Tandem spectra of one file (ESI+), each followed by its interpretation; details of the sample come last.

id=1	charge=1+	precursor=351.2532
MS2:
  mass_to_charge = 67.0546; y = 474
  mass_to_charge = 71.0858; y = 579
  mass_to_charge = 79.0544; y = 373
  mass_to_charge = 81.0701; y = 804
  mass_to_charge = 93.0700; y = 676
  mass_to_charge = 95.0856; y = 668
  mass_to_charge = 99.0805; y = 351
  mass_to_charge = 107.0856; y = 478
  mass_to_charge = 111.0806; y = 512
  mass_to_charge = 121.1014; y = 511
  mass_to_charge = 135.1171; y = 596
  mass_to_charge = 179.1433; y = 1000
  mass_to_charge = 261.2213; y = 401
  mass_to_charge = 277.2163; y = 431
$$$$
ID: Ion formula C21H35O4+; adduct and structure open. RT = 307 s.
Peak assignments: 277.2163 = C18H29O2+ loss of C3H6O2; 261.2213 = C18H29O+ loss of C3H6O3; 179.1433 = C12H19O+; 135.1171 = C10H15+; 121.1014 = C9H13+; 111.0806 = C7H11O+; 107.0856 = C8H11+; 99.0805 = C6H11O+; 95.0856 = C7H11+; 93.0700 = C7H9+; 81.0701 = C6H9+; 79.0544 = C6H7+; 71.0858 = C5H11+; 67.0546 = C5H7+

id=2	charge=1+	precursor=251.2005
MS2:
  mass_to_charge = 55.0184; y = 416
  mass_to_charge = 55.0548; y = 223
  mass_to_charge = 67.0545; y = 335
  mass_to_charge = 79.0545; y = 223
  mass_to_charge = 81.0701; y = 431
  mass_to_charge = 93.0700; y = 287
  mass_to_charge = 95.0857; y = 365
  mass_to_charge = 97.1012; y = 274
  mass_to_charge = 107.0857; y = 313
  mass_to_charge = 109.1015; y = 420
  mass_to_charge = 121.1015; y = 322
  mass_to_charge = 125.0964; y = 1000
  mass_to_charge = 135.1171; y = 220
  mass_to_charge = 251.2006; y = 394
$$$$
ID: Ion formula C16H27O2+; adduct and structure open. RT = 316 s.
Peak assignments: 251.2006 = C16H27O2+ (precursor); 135.1171 = C10H15+; 125.0964 = C8H13O+; 121.1015 = C9H13+; 109.1015 = C8H13+; 107.0857 = C8H11+; 97.1012 = C7H13+; 95.0857 = C7H11+; 93.0700 = C7H9+; 81.0701 = C6H9+; 79.0545 = C6H7+; 67.0545 = C5H7+; 55.0548 = C4H7+; 55.0184 = C3H3O+

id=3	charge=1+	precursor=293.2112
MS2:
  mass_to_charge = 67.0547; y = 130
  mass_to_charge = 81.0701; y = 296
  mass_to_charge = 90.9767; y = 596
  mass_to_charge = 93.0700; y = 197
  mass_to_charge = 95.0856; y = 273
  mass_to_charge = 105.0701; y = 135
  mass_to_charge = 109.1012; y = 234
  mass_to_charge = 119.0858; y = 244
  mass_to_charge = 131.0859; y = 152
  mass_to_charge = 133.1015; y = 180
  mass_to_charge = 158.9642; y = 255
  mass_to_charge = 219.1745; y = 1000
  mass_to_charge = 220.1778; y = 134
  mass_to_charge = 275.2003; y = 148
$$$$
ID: Ion formula C18H29O3+; adduct and structure open. RT = 316 s.
Peak assignments: 275.2003 = C18H27O2+ loss of H2O; 219.1745 = C15H23O+ loss of C3H6O2; 133.1015 = C10H13+; 131.0859 = C10H11+; 119.0858 = C9H11+; 109.1012 = C8H13+; 105.0701 = C8H9+; 95.0856 = C7H11+; 93.0700 = C7H9+; 81.0701 = C6H9+; 67.0547 = C5H7+

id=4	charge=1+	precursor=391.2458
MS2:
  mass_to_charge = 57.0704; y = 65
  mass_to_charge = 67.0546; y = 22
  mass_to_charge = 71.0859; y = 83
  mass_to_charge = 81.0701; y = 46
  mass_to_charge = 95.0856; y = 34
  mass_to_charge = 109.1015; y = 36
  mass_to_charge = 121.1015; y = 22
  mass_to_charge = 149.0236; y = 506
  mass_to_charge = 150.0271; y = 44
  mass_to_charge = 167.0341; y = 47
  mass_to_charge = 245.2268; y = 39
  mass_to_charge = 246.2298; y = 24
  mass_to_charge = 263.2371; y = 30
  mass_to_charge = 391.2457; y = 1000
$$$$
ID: Ion formula C21H36NaO5+; adduct and structure open. This ion alone may not settle the call. RT = 317 s.
Peak assignments: 391.2457 = C21H36NaO5+ (precursor); 263.2371 = C18H31O+; 245.2268 = C18H29+; 167.0341 = C8H7O4+; 149.0236 = C8H5O3+; 121.1015 = C9H13+; 109.1015 = C8H13+; 95.0856 = C7H11+; 81.0701 = C6H9+; 71.0859 = C5H11+; 67.0546 = C5H7+; 57.0704 = C4H9+

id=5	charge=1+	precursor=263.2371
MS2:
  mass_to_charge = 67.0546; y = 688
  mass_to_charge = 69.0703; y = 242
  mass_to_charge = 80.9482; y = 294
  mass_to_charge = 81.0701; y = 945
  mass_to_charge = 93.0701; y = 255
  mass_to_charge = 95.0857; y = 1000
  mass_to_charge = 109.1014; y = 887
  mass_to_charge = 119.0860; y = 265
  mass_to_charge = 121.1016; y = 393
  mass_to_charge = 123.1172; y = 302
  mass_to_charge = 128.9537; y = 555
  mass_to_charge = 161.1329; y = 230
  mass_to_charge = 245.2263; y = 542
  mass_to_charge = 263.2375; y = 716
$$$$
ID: Ion formula C18H31O+; adduct and structure open. Class: Fatty Acyls. RT = 319 s.
Peak assignments: 263.2375 = C18H31O+ (precursor); 245.2263 = C18H29+ loss of H2O; 161.1329 = C12H17+; 123.1172 = C9H15+; 121.1016 = C9H13+; 119.0860 = C9H11+; 109.1014 = C8H13+; 95.0857 = C7H11+; 93.0701 = C7H9+; 81.0701 = C6H9+; 69.0703 = C5H9+; 67.0546 = C5H7+

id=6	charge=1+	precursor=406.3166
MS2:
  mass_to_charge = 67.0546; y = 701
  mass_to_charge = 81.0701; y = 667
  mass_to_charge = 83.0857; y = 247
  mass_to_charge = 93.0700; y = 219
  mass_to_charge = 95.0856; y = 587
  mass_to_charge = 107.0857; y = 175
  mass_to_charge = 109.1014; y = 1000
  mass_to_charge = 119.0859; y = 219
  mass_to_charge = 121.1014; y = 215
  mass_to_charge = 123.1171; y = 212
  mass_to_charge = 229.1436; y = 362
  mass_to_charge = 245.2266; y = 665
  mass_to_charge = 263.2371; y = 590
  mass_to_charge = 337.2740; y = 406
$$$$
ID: C21H44NO6+; most likely C21H40O6 as [M+NH4]+. No structure assigned. RT = 323 s.
Peak assignments: 263.2371 = C18H31O+; 245.2266 = C18H29+; 123.1171 = C9H15+; 121.1014 = C9H13+; 119.0859 = C9H11+; 109.1014 = C8H13+; 107.0857 = C8H11+; 95.0856 = C7H11+; 93.0700 = C7H9+; 83.0857 = C6H11+; 81.0701 = C6H9+; 67.0546 = C5H7+

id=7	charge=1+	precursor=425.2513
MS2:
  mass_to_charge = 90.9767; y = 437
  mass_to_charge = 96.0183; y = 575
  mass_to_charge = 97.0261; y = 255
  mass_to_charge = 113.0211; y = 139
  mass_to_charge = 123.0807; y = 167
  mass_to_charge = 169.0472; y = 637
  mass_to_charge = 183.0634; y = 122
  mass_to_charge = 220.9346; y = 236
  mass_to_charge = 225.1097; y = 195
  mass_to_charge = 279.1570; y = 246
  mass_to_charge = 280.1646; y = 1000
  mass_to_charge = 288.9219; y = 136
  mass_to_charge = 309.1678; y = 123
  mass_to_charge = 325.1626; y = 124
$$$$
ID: C21H38NaO7+; most likely C21H38O7 as [M+Na]+. No structure assigned. This ion alone may not settle the call. RT = 336 s.
Peak assignments: 325.1626 = C15H26NaO6+; 309.1678 = C15H26NaO5+; 279.1570 = C14H24NaO4+; 225.1097 = C10H18NaO4+; 183.0634 = C7H12NaO4+; 169.0472 = C6H10NaO4+; 123.0807 = C8H11O+; 113.0211 = C3H6NaO3+; 97.0261 = C3H6NaO2+

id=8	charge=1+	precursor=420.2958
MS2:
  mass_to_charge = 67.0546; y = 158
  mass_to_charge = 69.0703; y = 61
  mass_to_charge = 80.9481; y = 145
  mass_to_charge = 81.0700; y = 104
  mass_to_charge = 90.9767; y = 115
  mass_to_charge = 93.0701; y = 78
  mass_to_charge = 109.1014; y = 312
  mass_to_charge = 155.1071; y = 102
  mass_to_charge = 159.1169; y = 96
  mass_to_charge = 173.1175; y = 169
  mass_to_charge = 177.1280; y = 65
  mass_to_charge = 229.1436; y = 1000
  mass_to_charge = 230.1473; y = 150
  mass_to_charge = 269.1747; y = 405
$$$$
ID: C21H42NO7+; most likely C21H38O7 as [M+NH4]+. No structure assigned. RT = 339 s.
Peak assignments: 229.1436 = C12H21O4+; 177.1280 = C12H17O+; 173.1175 = C9H17O3+; 159.1169 = C12H15+; 155.1071 = C9H15O2+; 109.1014 = C8H13+; 93.0701 = C7H9+; 81.0700 = C6H9+; 69.0703 = C5H9+; 67.0546 = C5H7+

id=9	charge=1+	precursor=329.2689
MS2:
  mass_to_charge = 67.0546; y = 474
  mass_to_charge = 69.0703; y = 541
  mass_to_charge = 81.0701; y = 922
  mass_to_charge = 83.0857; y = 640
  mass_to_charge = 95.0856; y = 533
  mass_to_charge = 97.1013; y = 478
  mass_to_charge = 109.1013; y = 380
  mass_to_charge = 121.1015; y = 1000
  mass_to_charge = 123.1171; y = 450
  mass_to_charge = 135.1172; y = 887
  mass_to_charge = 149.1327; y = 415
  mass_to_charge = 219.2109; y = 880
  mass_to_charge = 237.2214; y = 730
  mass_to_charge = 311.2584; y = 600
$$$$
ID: C19H37O4+; most likely C19H36O4 as [M+H]+. No structure assigned. Class: Glycerolipids. RT = 362 s.
Peak assignments: 311.2584 = C19H35O3+ loss of H2O; 237.2214 = C16H29O+ loss of C3H8O3; 219.2109 = C16H27+; 149.1327 = C11H17+; 135.1172 = C10H15+; 123.1171 = C9H15+; 121.1015 = C9H13+; 109.1013 = C8H13+; 97.1013 = C7H13+; 95.0856 = C7H11+; 83.0857 = C6H11+; 81.0701 = C6H9+; 69.0703 = C5H9+; 67.0546 = C5H7+

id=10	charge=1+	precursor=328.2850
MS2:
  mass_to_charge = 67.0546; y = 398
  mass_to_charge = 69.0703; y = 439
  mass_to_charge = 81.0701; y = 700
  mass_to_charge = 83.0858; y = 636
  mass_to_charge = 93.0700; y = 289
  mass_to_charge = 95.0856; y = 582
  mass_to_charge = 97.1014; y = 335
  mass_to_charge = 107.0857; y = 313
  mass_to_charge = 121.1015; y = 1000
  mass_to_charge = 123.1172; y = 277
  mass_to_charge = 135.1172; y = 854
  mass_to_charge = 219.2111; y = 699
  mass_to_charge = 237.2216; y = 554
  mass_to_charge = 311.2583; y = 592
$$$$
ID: C19H38NO3+; most likely C19H34O3 as [M+NH4]+. No structure assigned. RT = 363 s.
Possible structures for C19H34O3 [M+NH4]+ (probability): oxiran-2-ylmethyl (Z)-hexadec-9-enoate, CCCCCCC=CCCCCCCCC(=O)OCC1CO1 (48%); oxiran-2-ylmethyl 2-methylidenepentadecanoate, C=C(CCCCCCCCCCCCC)C(=O)OCC1CO1 (3%); something else (49%)
Peak assignments: 311.2583 = C19H35O3+ loss of NH3; 237.2216 = C16H29O+ loss of C3H9NO2; 219.2111 = C16H27+; 135.1172 = C10H15+; 123.1172 = C9H15+; 121.1015 = C9H13+; 107.0857 = C8H11+; 97.1014 = C7H13+; 95.0856 = C7H11+; 93.0700 = C7H9+; 83.0858 = C6H11+; 81.0701 = C6H9+; 69.0703 = C5H9+; 67.0546 = C5H7+

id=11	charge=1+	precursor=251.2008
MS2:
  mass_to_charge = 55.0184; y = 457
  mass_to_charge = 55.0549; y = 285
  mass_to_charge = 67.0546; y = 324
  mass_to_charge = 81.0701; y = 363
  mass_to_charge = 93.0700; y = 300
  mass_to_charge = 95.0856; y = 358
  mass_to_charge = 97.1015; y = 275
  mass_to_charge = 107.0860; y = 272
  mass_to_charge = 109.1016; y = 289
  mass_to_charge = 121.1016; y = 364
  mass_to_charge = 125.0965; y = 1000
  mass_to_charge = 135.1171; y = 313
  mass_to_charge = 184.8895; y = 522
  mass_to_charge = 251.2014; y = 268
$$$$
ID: Ion formula C16H27O2+; adduct and structure open. RT = 364 s.
Peak assignments: 251.2014 = C16H27O2+ (precursor); 135.1171 = C10H15+; 125.0965 = C8H13O+; 121.1016 = C9H13+; 109.1016 = C8H13+; 107.0860 = C8H11+; 97.1015 = C7H13+; 95.0856 = C7H11+; 93.0700 = C7H9+; 81.0701 = C6H9+; 67.0546 = C5H7+; 55.0549 = C4H7+; 55.0184 = C3H3O+

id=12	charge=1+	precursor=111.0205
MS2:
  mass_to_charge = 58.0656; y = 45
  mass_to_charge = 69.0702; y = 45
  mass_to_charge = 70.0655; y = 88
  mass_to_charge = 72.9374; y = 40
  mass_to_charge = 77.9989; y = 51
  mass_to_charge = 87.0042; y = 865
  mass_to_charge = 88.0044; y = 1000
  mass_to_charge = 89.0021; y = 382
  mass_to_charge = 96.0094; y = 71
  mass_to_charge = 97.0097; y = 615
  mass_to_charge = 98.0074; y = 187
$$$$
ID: Not annotated. RT = 367 s

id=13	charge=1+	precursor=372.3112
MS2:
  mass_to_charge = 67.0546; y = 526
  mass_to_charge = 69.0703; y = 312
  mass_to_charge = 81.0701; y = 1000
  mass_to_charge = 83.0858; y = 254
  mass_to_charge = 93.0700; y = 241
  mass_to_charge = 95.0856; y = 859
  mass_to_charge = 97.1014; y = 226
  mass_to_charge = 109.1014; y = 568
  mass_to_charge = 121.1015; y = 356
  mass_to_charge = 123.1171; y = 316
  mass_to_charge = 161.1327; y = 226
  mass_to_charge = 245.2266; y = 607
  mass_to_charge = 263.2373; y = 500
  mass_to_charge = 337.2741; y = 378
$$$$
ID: Level 3: C21H38O4 | [M+NH4]+ | MG 18:2 or isomer. The chain is known only by its carbons and double bonds. Class: monoacylglycerol. RT = 372 s.
Peak assignments: 337.2741 = C21H37O3+ loss of H2O + NH3; 263.2373 = C18H31O+; 245.2266 = C18H29+; 161.1327 = C12H17+; 123.1171 = C9H15+; 121.1015 = C9H13+; 109.1014 = C8H13+; 97.1014 = C7H13+; 95.0856 = C7H11+; 93.0700 = C7H9+; 83.0858 = C6H11+; 81.0701 = C6H9+

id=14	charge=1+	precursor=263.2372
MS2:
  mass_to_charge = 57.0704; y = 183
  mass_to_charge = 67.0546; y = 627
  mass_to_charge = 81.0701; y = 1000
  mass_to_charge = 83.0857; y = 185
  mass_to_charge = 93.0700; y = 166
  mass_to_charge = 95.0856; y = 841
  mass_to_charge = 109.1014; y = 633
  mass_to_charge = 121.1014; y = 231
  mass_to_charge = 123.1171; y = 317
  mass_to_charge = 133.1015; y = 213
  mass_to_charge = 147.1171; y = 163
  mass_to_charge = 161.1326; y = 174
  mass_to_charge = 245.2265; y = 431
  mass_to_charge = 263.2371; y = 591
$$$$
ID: Ion formula C18H31O+; adduct and structure open. Class: Fatty Acyls. May be an in-source fragment of scan 13. RT = 373 s.
Peak assignments: 263.2371 = C18H31O+ (precursor); 245.2265 = C18H29+ loss of H2O; 161.1326 = C12H17+; 147.1171 = C11H15+; 133.1015 = C10H13+; 123.1171 = C9H15+; 121.1014 = C9H13+; 109.1014 = C8H13+; 95.0856 = C7H11+; 93.0700 = C7H9+; 83.0857 = C6H11+; 81.0701 = C6H9+; 67.0546 = C5H7+; 57.0704 = C4H9+

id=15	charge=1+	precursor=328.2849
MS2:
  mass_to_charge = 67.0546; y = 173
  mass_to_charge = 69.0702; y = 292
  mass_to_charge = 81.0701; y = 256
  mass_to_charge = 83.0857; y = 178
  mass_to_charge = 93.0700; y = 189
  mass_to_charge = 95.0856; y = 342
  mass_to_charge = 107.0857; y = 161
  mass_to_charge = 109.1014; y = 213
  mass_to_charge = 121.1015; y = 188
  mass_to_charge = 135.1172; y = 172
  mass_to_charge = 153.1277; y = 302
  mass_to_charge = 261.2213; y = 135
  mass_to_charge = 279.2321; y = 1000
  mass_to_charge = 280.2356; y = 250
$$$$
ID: Ion formula C19H38NO3+; adduct and structure open. RT = 398 s.
Peak assignments: 279.2321 = C18H31O2+ loss of CH7NO; 261.2213 = C18H29O+ loss of CH9NO2; 153.1277 = C10H17O+; 135.1172 = C10H15+; 121.1015 = C9H13+; 109.1014 = C8H13+; 107.0857 = C8H11+; 95.0856 = C7H11+; 93.0700 = C7H9+; 83.0857 = C6H11+; 81.0701 = C6H9+; 69.0702 = C5H9+; 67.0546 = C5H7+

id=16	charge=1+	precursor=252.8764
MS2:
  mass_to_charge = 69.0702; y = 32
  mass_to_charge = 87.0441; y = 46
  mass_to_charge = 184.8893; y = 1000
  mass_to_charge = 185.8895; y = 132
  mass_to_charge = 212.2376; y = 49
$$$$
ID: No confident match or formula. RT = 407 s

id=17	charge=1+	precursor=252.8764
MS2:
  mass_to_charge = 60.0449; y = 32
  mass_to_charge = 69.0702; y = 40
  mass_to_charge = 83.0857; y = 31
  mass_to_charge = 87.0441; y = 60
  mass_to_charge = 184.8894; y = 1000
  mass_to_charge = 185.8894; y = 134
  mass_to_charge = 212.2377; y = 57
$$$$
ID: No annotation. RT = 419 s

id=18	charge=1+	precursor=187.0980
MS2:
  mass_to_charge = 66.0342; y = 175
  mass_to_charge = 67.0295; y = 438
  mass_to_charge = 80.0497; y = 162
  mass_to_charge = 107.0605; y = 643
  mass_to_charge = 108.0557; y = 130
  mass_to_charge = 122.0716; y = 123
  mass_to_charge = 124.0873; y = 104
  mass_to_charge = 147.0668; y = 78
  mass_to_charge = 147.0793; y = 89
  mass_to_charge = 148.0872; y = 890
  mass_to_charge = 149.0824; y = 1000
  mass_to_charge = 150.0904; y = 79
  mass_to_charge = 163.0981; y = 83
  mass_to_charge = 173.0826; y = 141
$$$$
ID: Tentative composition C10H11N4+. RT = 439 s.
Peak assignments: 173.0826 = C9H9N4+ loss of CH2; 149.0824 = C7H9N4+ loss of C3H2; 148.0872 = C8H10N3+ loss of C2HN; 147.0668 = C7H7N4+ loss of C3H4; 122.0716 = C6H8N3+ loss of C4H3N; 108.0557 = C5H6N3+ loss of C5H5N; 107.0605 = C6H7N2+ loss of C4H4N2; 80.0497 = C5H6N+; 67.0295 = C3H3N2+; 66.0342 = C4H4N+

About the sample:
Sample origin: Mus musculus
Acquired on: Q Exactive
Study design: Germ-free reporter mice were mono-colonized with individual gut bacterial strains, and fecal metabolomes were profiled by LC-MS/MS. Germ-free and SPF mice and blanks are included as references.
Treatment: mono-colonized with Ruminococcus gnavus
Material: feces
Study: Mono-Colonized GF Reporter Mice
Repository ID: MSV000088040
